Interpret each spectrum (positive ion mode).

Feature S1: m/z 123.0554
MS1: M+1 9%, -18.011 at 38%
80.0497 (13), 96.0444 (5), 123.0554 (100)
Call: C6H6N2O, seen as [M+H]+; assigned to Nicotinamide, NC(=O)c1cccnc1. Class: Pyridines and derivatives. Confidence 0.93. Observed at 10.8 min. Energy setting: 30.
Peak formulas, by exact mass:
- 80.0497 C5H6N+
- 96.0444 C5H6NO+
- 123.0554 C6H7N2O+ (precursor)
Possible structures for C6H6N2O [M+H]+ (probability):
- Nicotinamide, NC(=O)c1cccnc1 (0.93)
- Isonicotinamide, NC(=O)c1ccncc1 (0.04)
- not listed (0.03)

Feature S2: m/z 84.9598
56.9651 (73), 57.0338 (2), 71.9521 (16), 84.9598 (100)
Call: No confident match or formula. Observed at 11.1 min. Energy setting: 30.

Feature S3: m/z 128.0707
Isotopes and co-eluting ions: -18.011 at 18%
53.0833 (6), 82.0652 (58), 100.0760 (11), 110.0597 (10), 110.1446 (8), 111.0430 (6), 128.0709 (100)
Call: The ion is C6H10NO2+. Confidence 1.00. Observed at 11.6 min. Energy setting: 30.
Peak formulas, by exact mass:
- 82.0652 C5H8N+
- 100.0760 C5H10NO+
- 110.0597 C6H8NO+
- 128.0709 C6H10NO2+ (precursor)

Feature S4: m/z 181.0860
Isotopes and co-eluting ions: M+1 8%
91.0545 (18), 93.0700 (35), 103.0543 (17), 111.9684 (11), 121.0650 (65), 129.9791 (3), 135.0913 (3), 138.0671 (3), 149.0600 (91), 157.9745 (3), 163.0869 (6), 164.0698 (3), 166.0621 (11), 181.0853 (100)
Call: The ion is C10H13O3+. Confidence 1.00. Observed at 11.7 min. Energy setting: 30.
Peak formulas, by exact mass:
- 91.0545 C7H7+
- 93.0700 C7H9+
- 103.0543 C8H7+
- 121.0650 C8H9O+
- 149.0600 C9H9O2+
- 166.0621 C9H10O3+•
- 181.0853 C10H13O3+ (precursor)
Possible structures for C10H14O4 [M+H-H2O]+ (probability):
- 1-(4-hydroxy-3,5-dimethoxyphenyl)ethanol, COc1cc(C(C)O)cc(OC)c1O (0.18)
- 4-(2-hydroxyethyl)-2,6-dimethoxyphenol, COc1cc(CCO)cc(OC)c1O (0.04)
- not listed (0.78)

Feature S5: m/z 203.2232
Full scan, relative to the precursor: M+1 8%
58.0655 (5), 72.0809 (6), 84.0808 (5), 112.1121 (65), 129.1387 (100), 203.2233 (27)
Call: Level 2: Spermine | C10H26N4 | [M+H]+ | NCCCNCCCCNCCCN. (Organonitrogen compounds). Observed at 11.7 min. Energy setting: 30.
Peak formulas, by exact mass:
- 58.0655 C3H8N+
- 72.0809 C4H10N+
- 84.0808 C5H10N+
- 129.1387 C7H17N2+
- 203.2233 C10H27N4+ (precursor)

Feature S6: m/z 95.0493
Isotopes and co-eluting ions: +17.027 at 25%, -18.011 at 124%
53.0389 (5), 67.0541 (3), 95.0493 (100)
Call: The ion is C6H7O+. May be an in-source fragment. Confidence 1.00. Observed at 11.8 min. Energy setting: 30.
Peak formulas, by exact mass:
- 53.0389 C4H5+
- 67.0541 C5H7+
- 95.0493 C6H7O+ (precursor)

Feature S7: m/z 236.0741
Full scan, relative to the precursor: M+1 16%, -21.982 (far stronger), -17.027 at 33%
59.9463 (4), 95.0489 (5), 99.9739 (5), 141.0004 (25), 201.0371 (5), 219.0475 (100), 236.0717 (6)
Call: C12H10O2S, seen as [M+NH4]+; assigned to Diphenylsulfone, O=S(=O)(c1ccccc1)c1ccccc1. Class: Benzene and substituted derivatives. Confidence 0.95. Observed at 12.0 min. Energy setting: 30.
Peak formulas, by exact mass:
- 95.0489 C6H7O+
- 141.0004 C6H5O2S+
- 201.0371 C12H9OS+
- 219.0475 C12H11O2S+
- 236.0717 C12H14NO2S+ (precursor)
Possible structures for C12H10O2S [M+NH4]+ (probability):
- Diphenylsulfone, O=S(=O)(c1ccccc1)c1ccccc1 (0.95)
- not listed (0.05)

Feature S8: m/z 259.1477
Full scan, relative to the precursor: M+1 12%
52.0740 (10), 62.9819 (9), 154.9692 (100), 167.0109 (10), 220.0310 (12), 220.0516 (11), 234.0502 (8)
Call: No annotation. Observed at 12.0 min. Energy setting: 30.

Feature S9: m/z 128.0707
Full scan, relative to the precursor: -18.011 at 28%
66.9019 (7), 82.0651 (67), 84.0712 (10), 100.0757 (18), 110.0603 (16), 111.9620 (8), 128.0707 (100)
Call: The ion is C6H10NO2+. Confidence 1.00. Observed at 12.0 min. Energy setting: 30.
Peak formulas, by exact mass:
- 82.0651 C5H8N+
- 100.0757 C5H10NO+
- 110.0603 C6H8NO+
- 128.0707 C6H10NO2+ (precursor)

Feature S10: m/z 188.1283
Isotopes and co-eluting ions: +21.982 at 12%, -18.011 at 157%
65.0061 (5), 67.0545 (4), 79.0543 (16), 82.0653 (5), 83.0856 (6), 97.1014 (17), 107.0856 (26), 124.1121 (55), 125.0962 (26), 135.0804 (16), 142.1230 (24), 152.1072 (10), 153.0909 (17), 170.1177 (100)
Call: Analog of Azelaic acid (O=C(O)CCCCCCCC(=O)O); mass difference -0.9840, +HN -O. Likely C9H17NO3, observed as [M+H]+. The formula is firmer than the structure. Observed at 12.3 min. Energy setting: 30.
Peak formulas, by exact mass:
- 67.0545 C5H7+
- 79.0543 C6H7+
- 82.0653 C5H8N+
- 83.0856 C6H11+
- 97.1014 C7H13+
- 107.0856 C8H11+
- 124.1121 C8H14N+
- 125.0962 C8H13O+
- 135.0804 C9H11O+
- 142.1230 C8H16NO+
- 152.1072 C9H14NO+
- 153.0909 C9H13O2+
- 170.1177 C9H16NO2+

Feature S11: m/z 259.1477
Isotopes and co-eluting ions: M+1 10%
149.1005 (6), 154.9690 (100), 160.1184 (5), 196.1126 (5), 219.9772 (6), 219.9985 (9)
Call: Not annotated. Observed at 12.3 min. Energy setting: 30.

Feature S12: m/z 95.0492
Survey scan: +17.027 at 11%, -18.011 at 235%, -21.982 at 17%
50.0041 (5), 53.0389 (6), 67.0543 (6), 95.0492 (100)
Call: The ion is C6H7O+. May be an in-source fragment. Confidence 1.00. Observed at 12.4 min. Energy setting: 30.
Peak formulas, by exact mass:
- 53.0389 C4H5+
- 67.0543 C5H7+
- 95.0492 C6H7O+ (precursor)

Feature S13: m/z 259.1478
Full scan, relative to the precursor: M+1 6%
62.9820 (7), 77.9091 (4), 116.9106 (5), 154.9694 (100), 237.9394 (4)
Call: Not annotated. Observed at 12.6 min. Energy setting: 30.

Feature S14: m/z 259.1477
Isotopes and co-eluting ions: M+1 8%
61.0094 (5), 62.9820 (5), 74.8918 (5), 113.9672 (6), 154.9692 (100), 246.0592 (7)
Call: No confident match or formula. Observed at 12.7 min. Energy setting: 30.

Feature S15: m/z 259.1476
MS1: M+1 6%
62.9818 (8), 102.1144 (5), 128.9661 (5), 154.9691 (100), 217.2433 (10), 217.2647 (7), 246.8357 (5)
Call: Not annotated. Observed at 13.0 min. Energy setting: 30.

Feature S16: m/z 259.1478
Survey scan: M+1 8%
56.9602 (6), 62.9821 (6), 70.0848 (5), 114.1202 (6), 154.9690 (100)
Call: Unknown. Observed at 13.2 min. Energy setting: 30.

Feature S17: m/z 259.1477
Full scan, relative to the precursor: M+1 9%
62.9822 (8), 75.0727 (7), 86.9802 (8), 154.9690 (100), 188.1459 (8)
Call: Unassigned. Observed at 13.3 min. Energy setting: 30.

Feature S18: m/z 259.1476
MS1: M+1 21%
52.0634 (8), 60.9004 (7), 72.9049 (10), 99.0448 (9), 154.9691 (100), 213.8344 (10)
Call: Unknown. Observed at 13.4 min. Energy setting: 30.

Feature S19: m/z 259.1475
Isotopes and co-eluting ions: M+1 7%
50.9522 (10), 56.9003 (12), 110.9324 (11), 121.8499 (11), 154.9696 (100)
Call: Unknown. Observed at 13.5 min. Energy setting: 30.

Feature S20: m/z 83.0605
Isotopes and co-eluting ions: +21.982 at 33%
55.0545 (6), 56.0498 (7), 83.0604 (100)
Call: Ion C4H7N2+, likely [M+H]+ of C4H6N2; structure open. Confidence 0.93. Observed at 13.8 min. Energy setting: 30.
Peak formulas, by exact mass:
- 56.0498 C3H6N+
- 83.0604 C4H7N2+ (precursor)
Possible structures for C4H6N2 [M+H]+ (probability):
- Fomepizole, Cc1cn[nH]c1 (0.21)
- 4-methylimidazole, Cc1cnc[nH]1 (0.05)
- N-methylpyrazole, Cn1cccn1 (0.04)
- 5-methyl-1H-pyrazole, Cc1ccn[nH]1 (0.03)
- 1-Methylimidazole, Cn1ccnc1 (0.03)
- not listed (0.64)

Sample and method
Organism: Arabidopsis thaliana
MS platform: Thermo Q Exactive HF hybrid Orbitrap
Material: plant tissue
Method: HILIC amide, positive mode
Dataset: Arabidopsis Nit1 knockout metabolomics
Accession: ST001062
